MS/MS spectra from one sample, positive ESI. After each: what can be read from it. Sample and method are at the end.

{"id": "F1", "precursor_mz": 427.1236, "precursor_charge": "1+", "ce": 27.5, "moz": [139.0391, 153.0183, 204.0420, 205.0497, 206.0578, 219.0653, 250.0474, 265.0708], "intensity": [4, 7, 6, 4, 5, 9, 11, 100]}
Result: Ion C19H23O11+, likely [M+H]+ of C19H22O11; structure open.
Fragment ions: 265.0708 = C13H13O6+ (loss of C6H10O5); 250.0474 = C12H10O6+•; 219.0653 = C12H11O4+; 205.0497 = C11H9O4+; 153.0183 = C7H5O4+; 139.0391 = C7H7O3+

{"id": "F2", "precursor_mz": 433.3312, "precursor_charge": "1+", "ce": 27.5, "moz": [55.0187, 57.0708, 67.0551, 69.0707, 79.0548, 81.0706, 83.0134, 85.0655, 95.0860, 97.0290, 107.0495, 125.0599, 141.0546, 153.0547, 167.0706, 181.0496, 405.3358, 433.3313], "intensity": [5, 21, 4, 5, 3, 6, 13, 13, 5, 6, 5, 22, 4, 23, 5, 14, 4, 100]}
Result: The ion is C27H45O4+.
Fragment ions: 433.3313 = C27H45O4+ (precursor); 405.3358 = C26H45O3+ (loss of CO); 181.0496 = C9H9O4+; 167.0706 = C9H11O3+; 153.0547 = C8H9O3+; 141.0546 = C7H9O3+; 125.0599 = C7H9O2+; 107.0495 = C7H7O+; 97.0290 = C5H5O2+; 95.0860 = C7H11+; 85.0655 = C5H9O+; 83.0134 = C4H3O2+; 81.0706 = C6H9+; 79.0548 = C6H7+; 69.0707 = C5H9+; 67.0551 = C5H7+; 57.0708 = C4H9+; 55.0187 = C3H3O+

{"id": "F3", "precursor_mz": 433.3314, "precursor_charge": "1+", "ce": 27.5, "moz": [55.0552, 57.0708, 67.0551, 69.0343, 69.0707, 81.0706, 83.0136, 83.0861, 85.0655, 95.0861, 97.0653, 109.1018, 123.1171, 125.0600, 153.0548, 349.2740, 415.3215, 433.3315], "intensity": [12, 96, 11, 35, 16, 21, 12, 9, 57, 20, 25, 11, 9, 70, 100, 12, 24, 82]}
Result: The ion is C27H45O4+.
Fragment ions: 433.3315 = C27H45O4+ (precursor); 415.3215 = C27H43O3+ (loss of H2O); 349.2740 = C22H37O3+ (loss of C5H8O); 153.0548 = C8H9O3+; 125.0600 = C7H9O2+; 123.1171 = C9H15+; 109.1018 = C8H13+; 97.0653 = C6H9O+; 95.0861 = C7H11+; 85.0655 = C5H9O+; 83.0861 = C6H11+; 83.0136 = C4H3O2+; 81.0706 = C6H9+; 69.0707 = C5H9+; 69.0343 = C4H5O+; 67.0551 = C5H7+; 57.0708 = C4H9+; 55.0552 = C4H7+

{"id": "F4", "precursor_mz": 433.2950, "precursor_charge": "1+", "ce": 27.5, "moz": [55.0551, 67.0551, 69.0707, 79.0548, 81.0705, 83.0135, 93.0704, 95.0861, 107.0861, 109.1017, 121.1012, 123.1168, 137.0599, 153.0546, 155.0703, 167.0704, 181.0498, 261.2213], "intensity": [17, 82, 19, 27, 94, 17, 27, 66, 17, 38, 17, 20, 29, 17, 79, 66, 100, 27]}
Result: The ion is C26H41O5+.
Fragment ions: 261.2213 = C18H29O+ (loss of C8H12O4); 181.0498 = C9H9O4+; 167.0704 = C9H11O3+; 155.0703 = C8H11O3+; 153.0546 = C8H9O3+; 137.0599 = C8H9O2+; 123.1168 = C9H15+; 121.1012 = C9H13+; 109.1017 = C8H13+; 107.0861 = C8H11+; 95.0861 = C7H11+; 93.0704 = C7H9+; 83.0135 = C4H3O2+; 81.0705 = C6H9+; 79.0548 = C6H7+; 69.0707 = C5H9+; 67.0551 = C5H7+; 55.0551 = C4H7+

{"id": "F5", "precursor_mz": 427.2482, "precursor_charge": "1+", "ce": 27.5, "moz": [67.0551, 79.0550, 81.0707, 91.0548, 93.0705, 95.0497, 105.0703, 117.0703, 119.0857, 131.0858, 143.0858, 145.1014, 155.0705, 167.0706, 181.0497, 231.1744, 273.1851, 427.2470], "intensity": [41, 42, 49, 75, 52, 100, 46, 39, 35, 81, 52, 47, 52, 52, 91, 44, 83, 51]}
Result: Ion C26H35O5+, likely [M+H]+ of C26H34O5; structure open. Class: Organooxygen compounds.
Structure candidates for C26H34O5 [M+H]+, most likely first: CCC=CCC=CC=CC(=O)CC=CCCCCC(=O)c1c(O)cc(OC)cc1OC (in silico): 0.10; not listed: 0.90
Fragment ions: 427.2470 = C26H35O5+ (precursor); 273.1851 = C18H25O2+ (loss of C8H10O3); 231.1744 = C16H23O+ (loss of C10H12O4); 181.0497 = C9H9O4+; 167.0706 = C9H11O3+; 155.0705 = C8H11O3+; 145.1014 = C11H13+; 143.0858 = C11H11+; 131.0858 = C10H11+; 119.0857 = C9H11+; 117.0703 = C9H9+; 105.0703 = C8H9+; 95.0497 = C6H7O+; 93.0705 = C7H9+; 91.0548 = C7H7+; 81.0707 = C6H9+; 79.0550 = C6H7+; 67.0551 = C5H7+

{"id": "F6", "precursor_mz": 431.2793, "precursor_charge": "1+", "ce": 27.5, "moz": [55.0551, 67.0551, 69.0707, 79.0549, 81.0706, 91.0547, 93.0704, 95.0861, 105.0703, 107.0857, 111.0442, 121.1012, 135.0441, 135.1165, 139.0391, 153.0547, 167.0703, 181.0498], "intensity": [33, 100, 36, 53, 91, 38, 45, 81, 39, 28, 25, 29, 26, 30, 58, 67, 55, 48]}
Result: The ion is C26H39O5+.
Fragment ions: 181.0498 = C9H9O4+; 167.0703 = C9H11O3+; 153.0547 = C8H9O3+; 139.0391 = C7H7O3+; 135.1165 = C10H15+; 135.0441 = C8H7O2+; 121.1012 = C9H13+; 111.0442 = C6H7O2+; 107.0857 = C8H11+; 105.0703 = C8H9+; 95.0861 = C7H11+; 93.0704 = C7H9+; 91.0547 = C7H7+; 81.0706 = C6H9+; 79.0549 = C6H7+; 69.0707 = C5H9+; 67.0551 = C5H7+; 55.0551 = C4H7+

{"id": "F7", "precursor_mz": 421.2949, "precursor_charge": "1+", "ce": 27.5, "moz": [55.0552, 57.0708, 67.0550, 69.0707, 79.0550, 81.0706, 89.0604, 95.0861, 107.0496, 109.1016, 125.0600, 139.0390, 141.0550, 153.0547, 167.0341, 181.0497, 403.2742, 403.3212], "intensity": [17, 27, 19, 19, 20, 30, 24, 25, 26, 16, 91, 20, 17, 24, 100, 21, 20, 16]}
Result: Ion C25H41O5+, likely [M+H]+ of C25H40O5; structure open.
Fragment ions: 181.0497 = C9H9O4+; 167.0341 = C8H7O4+; 153.0547 = C8H9O3+; 141.0550 = C7H9O3+; 139.0390 = C7H7O3+; 125.0600 = C7H9O2+; 109.1016 = C8H13+; 107.0496 = C7H7O+; 95.0861 = C7H11+; 81.0706 = C6H9+; 79.0550 = C6H7+; 69.0707 = C5H9+; 67.0550 = C5H7+; 57.0708 = C4H9+; 55.0552 = C4H7+

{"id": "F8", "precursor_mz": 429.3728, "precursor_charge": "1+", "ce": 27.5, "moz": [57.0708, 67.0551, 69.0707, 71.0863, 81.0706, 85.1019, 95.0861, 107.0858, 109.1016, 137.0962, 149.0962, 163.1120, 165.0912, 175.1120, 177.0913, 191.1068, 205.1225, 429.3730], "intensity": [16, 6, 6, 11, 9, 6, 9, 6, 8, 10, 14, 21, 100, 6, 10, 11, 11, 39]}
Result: The ion is C29H49O2+. Class: Prenol lipids.
Fragment ions: 429.3730 = C29H49O2+ (precursor); 205.1225 = C13H17O2+; 191.1068 = C12H15O2+; 177.0913 = C11H13O2+; 175.1120 = C12H15O+; 165.0912 = C10H13O2+; 163.1120 = C11H15O+; 149.0962 = C10H13O+; 137.0962 = C9H13O+; 109.1016 = C8H13+; 107.0858 = C8H11+; 95.0861 = C7H11+; 85.1019 = C6H13+; 81.0706 = C6H9+; 71.0863 = C5H11+; 69.0707 = C5H9+; 67.0551 = C5H7+; 57.0708 = C4H9+

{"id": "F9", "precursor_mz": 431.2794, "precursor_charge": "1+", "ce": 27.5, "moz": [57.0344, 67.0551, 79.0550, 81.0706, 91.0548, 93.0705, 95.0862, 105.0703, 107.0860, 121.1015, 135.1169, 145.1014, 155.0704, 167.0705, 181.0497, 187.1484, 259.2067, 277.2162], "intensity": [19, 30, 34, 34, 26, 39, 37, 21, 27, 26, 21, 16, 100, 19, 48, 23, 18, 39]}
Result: The ion is C26H39O5+.
Fragment ions: 277.2162 = C18H29O2+ (loss of C8H10O3); 259.2067 = C18H27O+ (loss of C8H12O4); 187.1484 = C14H19+; 181.0497 = C9H9O4+; 167.0705 = C9H11O3+; 155.0704 = C8H11O3+; 145.1014 = C11H13+; 135.1169 = C10H15+; 121.1015 = C9H13+; 107.0860 = C8H11+; 105.0703 = C8H9+; 95.0862 = C7H11+; 93.0705 = C7H9+; 91.0548 = C7H7+; 81.0706 = C6H9+; 79.0550 = C6H7+; 67.0551 = C5H7+; 57.0344 = C3H5O+

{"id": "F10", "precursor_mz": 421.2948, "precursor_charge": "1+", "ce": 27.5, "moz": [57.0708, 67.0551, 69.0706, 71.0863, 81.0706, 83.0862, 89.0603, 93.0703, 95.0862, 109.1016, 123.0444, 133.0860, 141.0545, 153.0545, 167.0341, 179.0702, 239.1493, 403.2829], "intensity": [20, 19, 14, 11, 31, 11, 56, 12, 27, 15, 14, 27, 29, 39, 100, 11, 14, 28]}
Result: The ion is C25H41O5+.
Fragment ions: 179.0702 = C10H11O3+; 167.0341 = C8H7O4+; 153.0545 = C8H9O3+; 141.0545 = C7H9O3+; 123.0444 = C7H7O2+; 109.1016 = C8H13+; 95.0862 = C7H11+; 93.0703 = C7H9+; 83.0862 = C6H11+; 81.0706 = C6H9+; 71.0863 = C5H11+; 69.0706 = C5H9+; 67.0551 = C5H7+; 57.0708 = C4H9+

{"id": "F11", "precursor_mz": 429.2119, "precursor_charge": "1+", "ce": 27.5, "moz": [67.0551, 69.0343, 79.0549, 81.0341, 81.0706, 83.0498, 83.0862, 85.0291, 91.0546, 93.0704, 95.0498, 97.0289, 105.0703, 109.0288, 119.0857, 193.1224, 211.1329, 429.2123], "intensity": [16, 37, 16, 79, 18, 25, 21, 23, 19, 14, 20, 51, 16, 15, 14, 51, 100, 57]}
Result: The ion is C21H33O9+.
Fragment ions: 429.2123 = C21H33O9+ (precursor); 211.1329 = C12H19O3+; 193.1224 = C12H17O2+; 119.0857 = C9H11+; 109.0288 = C6H5O2+; 105.0703 = C8H9+; 97.0289 = C5H5O2+; 95.0498 = C6H7O+; 93.0704 = C7H9+; 91.0546 = C7H7+; 85.0291 = C4H5O2+; 83.0862 = C6H11+; 83.0498 = C5H7O+; 81.0706 = C6H9+; 81.0341 = C5H5O+; 79.0549 = C6H7+; 69.0343 = C4H5O+; 67.0551 = C5H7+

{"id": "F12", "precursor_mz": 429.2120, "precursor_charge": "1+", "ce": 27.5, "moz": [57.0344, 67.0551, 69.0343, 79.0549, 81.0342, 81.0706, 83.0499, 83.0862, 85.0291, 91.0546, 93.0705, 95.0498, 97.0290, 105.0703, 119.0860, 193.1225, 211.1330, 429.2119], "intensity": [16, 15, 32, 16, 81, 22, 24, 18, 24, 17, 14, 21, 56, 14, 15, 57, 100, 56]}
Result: The ion is C21H33O9+.
Fragment ions: 429.2119 = C21H33O9+ (precursor); 211.1330 = C12H19O3+; 193.1225 = C12H17O2+; 119.0860 = C9H11+; 105.0703 = C8H9+; 97.0290 = C5H5O2+; 95.0498 = C6H7O+; 93.0705 = C7H9+; 91.0546 = C7H7+; 85.0291 = C4H5O2+; 83.0862 = C6H11+; 83.0499 = C5H7O+; 81.0706 = C6H9+; 81.0342 = C5H5O+; 79.0549 = C6H7+; 69.0343 = C4H5O+; 67.0551 = C5H7+; 57.0344 = C3H5O+

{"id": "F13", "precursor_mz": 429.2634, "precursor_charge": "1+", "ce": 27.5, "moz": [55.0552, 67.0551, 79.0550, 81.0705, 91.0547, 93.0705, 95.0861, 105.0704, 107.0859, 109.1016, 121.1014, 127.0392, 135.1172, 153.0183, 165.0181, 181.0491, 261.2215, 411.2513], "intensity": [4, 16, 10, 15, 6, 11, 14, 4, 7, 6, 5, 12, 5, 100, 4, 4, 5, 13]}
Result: The ion is C26H37O5+.
Fragment ions: 261.2215 = C18H29O+ (loss of C8H8O4); 181.0491 = C9H9O4+; 165.0181 = C8H5O4+; 153.0183 = C7H5O4+; 135.1172 = C10H15+; 127.0392 = C6H7O3+; 121.1014 = C9H13+; 109.1016 = C8H13+; 107.0859 = C8H11+; 105.0704 = C8H9+; 95.0861 = C7H11+; 93.0705 = C7H9+; 91.0547 = C7H7+; 81.0705 = C6H9+; 79.0550 = C6H7+; 67.0551 = C5H7+; 55.0552 = C4H7+

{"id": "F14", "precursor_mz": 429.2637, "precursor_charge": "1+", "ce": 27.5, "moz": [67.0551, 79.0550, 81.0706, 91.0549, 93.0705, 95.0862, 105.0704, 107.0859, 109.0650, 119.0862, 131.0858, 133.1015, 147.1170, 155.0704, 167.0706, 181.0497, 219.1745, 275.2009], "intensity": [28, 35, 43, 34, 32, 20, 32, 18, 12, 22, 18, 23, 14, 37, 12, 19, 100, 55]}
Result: The ion is C26H37O5+.
Fragment ions: 275.2009 = C18H27O2+ (loss of C8H10O3); 219.1745 = C15H23O+; 181.0497 = C9H9O4+; 167.0706 = C9H11O3+; 155.0704 = C8H11O3+; 147.1170 = C11H15+; 133.1015 = C10H13+; 131.0858 = C10H11+; 119.0862 = C9H11+; 109.0650 = C7H9O+; 107.0859 = C8H11+; 105.0704 = C8H9+; 95.0862 = C7H11+; 93.0705 = C7H9+; 91.0549 = C7H7+; 81.0706 = C6H9+; 79.0550 = C6H7+; 67.0551 = C5H7+

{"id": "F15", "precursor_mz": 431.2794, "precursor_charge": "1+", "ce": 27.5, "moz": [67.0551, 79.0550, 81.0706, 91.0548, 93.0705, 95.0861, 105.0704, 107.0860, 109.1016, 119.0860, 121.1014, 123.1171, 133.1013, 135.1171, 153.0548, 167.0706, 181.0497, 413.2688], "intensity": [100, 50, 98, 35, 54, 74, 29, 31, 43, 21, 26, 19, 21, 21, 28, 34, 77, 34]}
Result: The ion is C26H39O5+.
Fragment ions: 413.2688 = C26H37O4+ (loss of H2O); 181.0497 = C9H9O4+; 167.0706 = C9H11O3+; 153.0548 = C8H9O3+; 135.1171 = C10H15+; 133.1013 = C10H13+; 123.1171 = C9H15+; 121.1014 = C9H13+; 119.0860 = C9H11+; 109.1016 = C8H13+; 107.0860 = C8H11+; 105.0704 = C8H9+; 95.0861 = C7H11+; 93.0705 = C7H9+; 91.0548 = C7H7+; 81.0706 = C6H9+; 79.0550 = C6H7+; 67.0551 = C5H7+

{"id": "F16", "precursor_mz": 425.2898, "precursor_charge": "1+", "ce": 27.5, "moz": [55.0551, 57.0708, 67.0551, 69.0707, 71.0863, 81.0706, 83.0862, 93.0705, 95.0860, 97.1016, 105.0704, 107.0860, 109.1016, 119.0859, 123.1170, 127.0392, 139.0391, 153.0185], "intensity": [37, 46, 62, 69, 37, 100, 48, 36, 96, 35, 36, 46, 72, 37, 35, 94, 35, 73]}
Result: Ion C24H41O6+, likely [M+H]+ of C24H40O6; structure open.
Structure candidates for C24H40O6 [M+H]+, most likely first: 12,14-dihydroxy-1-(2,4,6-trihydroxyphenyl)octadecan-1-one, CCCCC(O)CC(O)CCCCCCCCCCC(=O)c1c(O)cc(O)cc1O: 0.15; not listed: 0.85
Fragment ions: 153.0185 = C7H5O4+; 139.0391 = C7H7O3+; 127.0392 = C6H7O3+; 123.1170 = C9H15+; 119.0859 = C9H11+; 109.1016 = C8H13+; 107.0860 = C8H11+; 105.0704 = C8H9+; 97.1016 = C7H13+; 95.0860 = C7H11+; 93.0705 = C7H9+; 83.0862 = C6H11+; 81.0706 = C6H9+; 71.0863 = C5H11+; 69.0707 = C5H9+; 67.0551 = C5H7+; 57.0708 = C4H9+; 55.0551 = C4H7+

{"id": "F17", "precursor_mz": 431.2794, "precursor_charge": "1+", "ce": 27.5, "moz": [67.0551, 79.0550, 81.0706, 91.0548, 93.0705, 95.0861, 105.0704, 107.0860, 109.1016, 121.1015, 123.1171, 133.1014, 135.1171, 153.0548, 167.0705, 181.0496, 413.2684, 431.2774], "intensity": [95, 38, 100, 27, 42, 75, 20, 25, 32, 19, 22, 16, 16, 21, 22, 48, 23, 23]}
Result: The ion is C26H39O5+.
Fragment ions: 431.2774 = C26H39O5+ (precursor); 413.2684 = C26H37O4+ (loss of H2O); 181.0496 = C9H9O4+; 167.0705 = C9H11O3+; 153.0548 = C8H9O3+; 135.1171 = C10H15+; 133.1014 = C10H13+; 123.1171 = C9H15+; 121.1015 = C9H13+; 109.1016 = C8H13+; 107.0860 = C8H11+; 105.0704 = C8H9+; 95.0861 = C7H11+; 93.0705 = C7H9+; 91.0548 = C7H7+; 81.0706 = C6H9+; 79.0550 = C6H7+; 67.0551 = C5H7+

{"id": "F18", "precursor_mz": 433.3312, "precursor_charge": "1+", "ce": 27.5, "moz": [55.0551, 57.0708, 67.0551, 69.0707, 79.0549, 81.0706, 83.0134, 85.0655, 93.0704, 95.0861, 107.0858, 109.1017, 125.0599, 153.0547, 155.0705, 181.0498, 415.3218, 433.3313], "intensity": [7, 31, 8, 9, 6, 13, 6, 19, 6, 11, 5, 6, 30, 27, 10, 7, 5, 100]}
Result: The ion is C27H45O4+.
Fragment ions: 433.3313 = C27H45O4+ (precursor); 415.3218 = C27H43O3+ (loss of H2O); 181.0498 = C9H9O4+; 155.0705 = C8H11O3+; 153.0547 = C8H9O3+; 125.0599 = C7H9O2+; 109.1017 = C8H13+; 107.0858 = C8H11+; 95.0861 = C7H11+; 93.0704 = C7H9+; 85.0655 = C5H9O+; 83.0134 = C4H3O2+; 81.0706 = C6H9+; 79.0549 = C6H7+; 69.0707 = C5H9+; 67.0551 = C5H7+; 57.0708 = C4H9+; 55.0551 = C4H7+

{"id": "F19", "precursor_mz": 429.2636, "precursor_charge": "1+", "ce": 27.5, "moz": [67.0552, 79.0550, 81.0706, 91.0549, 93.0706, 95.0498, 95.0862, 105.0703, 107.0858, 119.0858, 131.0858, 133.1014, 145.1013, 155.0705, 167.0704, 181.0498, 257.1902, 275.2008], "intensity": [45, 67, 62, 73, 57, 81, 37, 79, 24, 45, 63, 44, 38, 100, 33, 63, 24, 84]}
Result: Ion C26H37O5+, likely [M+H]+ of C26H36O5; structure open.
Fragment ions: 275.2008 = C18H27O2+ (loss of C8H10O3); 257.1902 = C18H25O+ (loss of C8H12O4); 181.0498 = C9H9O4+; 167.0704 = C9H11O3+; 155.0705 = C8H11O3+; 145.1013 = C11H13+; 133.1014 = C10H13+; 131.0858 = C10H11+; 119.0858 = C9H11+; 107.0858 = C8H11+; 105.0703 = C8H9+; 95.0862 = C7H11+; 95.0498 = C6H7O+; 93.0706 = C7H9+; 91.0549 = C7H7+; 81.0706 = C6H9+; 79.0550 = C6H7+; 67.0552 = C5H7+

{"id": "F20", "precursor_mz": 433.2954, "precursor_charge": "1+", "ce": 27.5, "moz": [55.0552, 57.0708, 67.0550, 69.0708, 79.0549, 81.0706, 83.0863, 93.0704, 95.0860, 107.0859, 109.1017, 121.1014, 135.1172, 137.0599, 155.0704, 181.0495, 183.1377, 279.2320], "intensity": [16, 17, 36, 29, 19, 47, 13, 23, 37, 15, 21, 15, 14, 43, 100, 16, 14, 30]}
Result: The ion is C26H41O5+.
Fragment ions: 279.2320 = C18H31O2+ (loss of C8H10O3); 183.1377 = C11H19O2+; 181.0495 = C9H9O4+; 155.0704 = C8H11O3+; 137.0599 = C8H9O2+; 135.1172 = C10H15+; 121.1014 = C9H13+; 109.1017 = C8H13+; 107.0859 = C8H11+; 95.0860 = C7H11+; 93.0704 = C7H9+; 83.0863 = C6H11+; 81.0706 = C6H9+; 79.0549 = C6H7+; 69.0708 = C5H9+; 67.0550 = C5H7+; 57.0708 = C4H9+; 55.0552 = C4H7+

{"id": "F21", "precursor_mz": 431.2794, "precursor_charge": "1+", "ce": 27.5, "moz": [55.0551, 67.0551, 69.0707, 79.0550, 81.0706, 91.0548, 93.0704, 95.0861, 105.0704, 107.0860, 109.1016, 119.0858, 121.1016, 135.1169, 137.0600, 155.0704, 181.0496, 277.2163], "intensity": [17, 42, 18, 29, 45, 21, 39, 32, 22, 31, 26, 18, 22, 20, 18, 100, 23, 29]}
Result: The ion is C26H39O5+.
Fragment ions: 277.2163 = C18H29O2+ (loss of C8H10O3); 181.0496 = C9H9O4+; 155.0704 = C8H11O3+; 137.0600 = C8H9O2+; 135.1169 = C10H15+; 121.1016 = C9H13+; 119.0858 = C9H11+; 109.1016 = C8H13+; 107.0860 = C8H11+; 105.0704 = C8H9+; 95.0861 = C7H11+; 93.0704 = C7H9+; 91.0548 = C7H7+; 81.0706 = C6H9+; 79.0550 = C6H7+; 69.0707 = C5H9+; 67.0551 = C5H7+; 55.0551 = C4H7+

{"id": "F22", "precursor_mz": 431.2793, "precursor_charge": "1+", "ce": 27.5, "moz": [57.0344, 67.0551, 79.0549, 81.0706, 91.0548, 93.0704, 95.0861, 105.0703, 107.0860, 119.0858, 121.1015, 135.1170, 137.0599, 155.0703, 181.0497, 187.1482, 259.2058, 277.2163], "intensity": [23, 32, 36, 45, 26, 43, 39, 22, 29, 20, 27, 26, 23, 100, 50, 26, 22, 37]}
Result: The ion is C26H39O5+.
Fragment ions: 277.2163 = C18H29O2+ (loss of C8H10O3); 259.2058 = C18H27O+ (loss of C8H12O4); 187.1482 = C14H19+; 181.0497 = C9H9O4+; 155.0703 = C8H11O3+; 137.0599 = C8H9O2+; 135.1170 = C10H15+; 121.1015 = C9H13+; 119.0858 = C9H11+; 107.0860 = C8H11+; 105.0703 = C8H9+; 95.0861 = C7H11+; 93.0704 = C7H9+; 91.0548 = C7H7+; 81.0706 = C6H9+; 79.0549 = C6H7+; 67.0551 = C5H7+; 57.0344 = C3H5O+

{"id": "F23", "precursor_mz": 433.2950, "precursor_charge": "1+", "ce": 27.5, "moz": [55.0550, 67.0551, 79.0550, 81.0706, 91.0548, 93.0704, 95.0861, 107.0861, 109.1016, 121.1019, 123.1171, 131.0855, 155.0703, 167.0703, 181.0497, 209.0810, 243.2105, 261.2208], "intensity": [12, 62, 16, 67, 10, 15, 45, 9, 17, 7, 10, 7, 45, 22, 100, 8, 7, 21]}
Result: The ion is C26H41O5+.
Fragment ions: 243.2105 = C18H27+ (loss of C8H14O5); 209.0810 = C11H13O4+; 181.0497 = C9H9O4+; 167.0703 = C9H11O3+; 155.0703 = C8H11O3+; 131.0855 = C10H11+; 123.1171 = C9H15+; 121.1019 = C9H13+; 109.1016 = C8H13+; 107.0861 = C8H11+; 95.0861 = C7H11+; 93.0704 = C7H9+; 91.0548 = C7H7+; 81.0706 = C6H9+; 79.0550 = C6H7+; 67.0551 = C5H7+; 55.0550 = C4H7+

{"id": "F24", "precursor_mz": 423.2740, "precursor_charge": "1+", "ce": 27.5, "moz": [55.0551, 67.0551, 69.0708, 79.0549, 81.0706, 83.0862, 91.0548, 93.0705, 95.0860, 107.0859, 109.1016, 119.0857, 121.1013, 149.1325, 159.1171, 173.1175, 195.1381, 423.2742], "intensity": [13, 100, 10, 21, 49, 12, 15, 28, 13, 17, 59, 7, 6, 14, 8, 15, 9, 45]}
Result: The ion is C24H39O6+.
Fragment ions: 423.2742 = C24H39O6+ (precursor); 195.1381 = C12H19O2+; 173.1175 = C9H17O3+; 159.1171 = C12H15+; 149.1325 = C11H17+; 121.1013 = C9H13+; 119.0857 = C9H11+; 109.1016 = C8H13+; 107.0859 = C8H11+; 95.0860 = C7H11+; 93.0705 = C7H9+; 91.0548 = C7H7+; 83.0862 = C6H11+; 81.0706 = C6H9+; 79.0549 = C6H7+; 69.0708 = C5H9+; 67.0551 = C5H7+; 55.0551 = C4H7+

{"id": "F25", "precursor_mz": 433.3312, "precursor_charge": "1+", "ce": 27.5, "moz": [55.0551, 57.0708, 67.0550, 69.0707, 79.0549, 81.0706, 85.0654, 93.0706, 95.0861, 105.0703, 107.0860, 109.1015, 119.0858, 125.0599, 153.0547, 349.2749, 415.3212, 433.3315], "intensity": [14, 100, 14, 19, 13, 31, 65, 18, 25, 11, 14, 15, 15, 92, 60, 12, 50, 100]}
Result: The ion is C27H45O4+.
Fragment ions: 433.3315 = C27H45O4+ (precursor); 415.3212 = C27H43O3+ (loss of H2O); 349.2749 = C22H37O3+ (loss of C5H8O); 153.0547 = C8H9O3+; 125.0599 = C7H9O2+; 119.0858 = C9H11+; 109.1015 = C8H13+; 107.0860 = C8H11+; 105.0703 = C8H9+; 95.0861 = C7H11+; 93.0706 = C7H9+; 85.0654 = C5H9O+; 81.0706 = C6H9+; 79.0549 = C6H7+; 69.0707 = C5H9+; 67.0550 = C5H7+; 57.0708 = C4H9+; 55.0551 = C4H7+

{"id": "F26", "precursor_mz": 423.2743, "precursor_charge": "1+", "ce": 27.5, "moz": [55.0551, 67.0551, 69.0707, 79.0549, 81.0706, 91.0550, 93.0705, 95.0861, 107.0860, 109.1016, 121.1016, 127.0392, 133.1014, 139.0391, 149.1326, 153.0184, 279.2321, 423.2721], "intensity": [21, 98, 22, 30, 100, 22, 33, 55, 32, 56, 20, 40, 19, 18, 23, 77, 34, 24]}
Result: The ion is C24H39O6+.
Fragment ions: 423.2721 = C24H39O6+ (precursor); 279.2321 = C18H31O2+ (loss of C6H8O4); 153.0184 = C7H5O4+; 149.1326 = C11H17+; 139.0391 = C7H7O3+; 133.1014 = C10H13+; 127.0392 = C6H7O3+; 121.1016 = C9H13+; 109.1016 = C8H13+; 107.0860 = C8H11+; 95.0861 = C7H11+; 93.0705 = C7H9+; 91.0550 = C7H7+; 81.0706 = C6H9+; 79.0549 = C6H7+; 69.0707 = C5H9+; 67.0551 = C5H7+; 55.0551 = C4H7+

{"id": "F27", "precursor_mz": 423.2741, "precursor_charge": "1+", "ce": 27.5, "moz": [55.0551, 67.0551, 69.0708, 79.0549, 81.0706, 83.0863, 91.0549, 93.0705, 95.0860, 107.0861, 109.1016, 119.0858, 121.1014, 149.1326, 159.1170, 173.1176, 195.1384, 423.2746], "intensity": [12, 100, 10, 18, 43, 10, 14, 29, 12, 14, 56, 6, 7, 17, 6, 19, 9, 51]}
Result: The ion is C24H39O6+. Class: Fatty Acyls.
Fragment ions: 423.2746 = C24H39O6+ (precursor); 195.1384 = C12H19O2+; 173.1176 = C9H17O3+; 159.1170 = C12H15+; 149.1326 = C11H17+; 121.1014 = C9H13+; 119.0858 = C9H11+; 109.1016 = C8H13+; 107.0861 = C8H11+; 95.0860 = C7H11+; 93.0705 = C7H9+; 91.0549 = C7H7+; 83.0863 = C6H11+; 81.0706 = C6H9+; 79.0549 = C6H7+; 69.0708 = C5H9+; 67.0551 = C5H7+; 55.0551 = C4H7+

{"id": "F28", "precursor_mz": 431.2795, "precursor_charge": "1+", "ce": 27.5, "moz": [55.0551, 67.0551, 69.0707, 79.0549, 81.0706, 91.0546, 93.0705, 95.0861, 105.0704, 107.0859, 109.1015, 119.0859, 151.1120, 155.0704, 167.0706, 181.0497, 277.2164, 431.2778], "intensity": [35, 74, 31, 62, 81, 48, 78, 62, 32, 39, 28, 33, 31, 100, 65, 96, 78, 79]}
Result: The ion is C26H39O5+.
Fragment ions: 431.2778 = C26H39O5+ (precursor); 277.2164 = C18H29O2+ (loss of C8H10O3); 181.0497 = C9H9O4+; 167.0706 = C9H11O3+; 155.0704 = C8H11O3+; 151.1120 = C10H15O+; 119.0859 = C9H11+; 109.1015 = C8H13+; 107.0859 = C8H11+; 105.0704 = C8H9+; 95.0861 = C7H11+; 93.0705 = C7H9+; 91.0546 = C7H7+; 81.0706 = C6H9+; 79.0549 = C6H7+; 69.0707 = C5H9+; 67.0551 = C5H7+; 55.0551 = C4H7+

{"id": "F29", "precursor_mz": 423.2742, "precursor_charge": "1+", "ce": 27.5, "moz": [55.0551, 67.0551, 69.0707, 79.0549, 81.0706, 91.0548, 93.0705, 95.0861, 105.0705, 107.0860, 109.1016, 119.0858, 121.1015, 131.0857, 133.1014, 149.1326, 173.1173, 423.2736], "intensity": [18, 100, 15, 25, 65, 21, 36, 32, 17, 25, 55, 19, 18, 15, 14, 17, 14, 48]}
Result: The ion is C24H39O6+.
Fragment ions: 423.2736 = C24H39O6+ (precursor); 173.1173 = C9H17O3+; 149.1326 = C11H17+; 133.1014 = C10H13+; 131.0857 = C10H11+; 121.1015 = C9H13+; 119.0858 = C9H11+; 109.1016 = C8H13+; 107.0860 = C8H11+; 105.0705 = C8H9+; 95.0861 = C7H11+; 93.0705 = C7H9+; 91.0548 = C7H7+; 81.0706 = C6H9+; 79.0549 = C6H7+; 69.0707 = C5H9+; 67.0551 = C5H7+; 55.0551 = C4H7+

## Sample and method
Source given for the study: Syzygium hancei
Mass spectrometer: Q Exactive
Title: Reference metabolome of Syzygium hancei, several tissues, redundant spectra removed
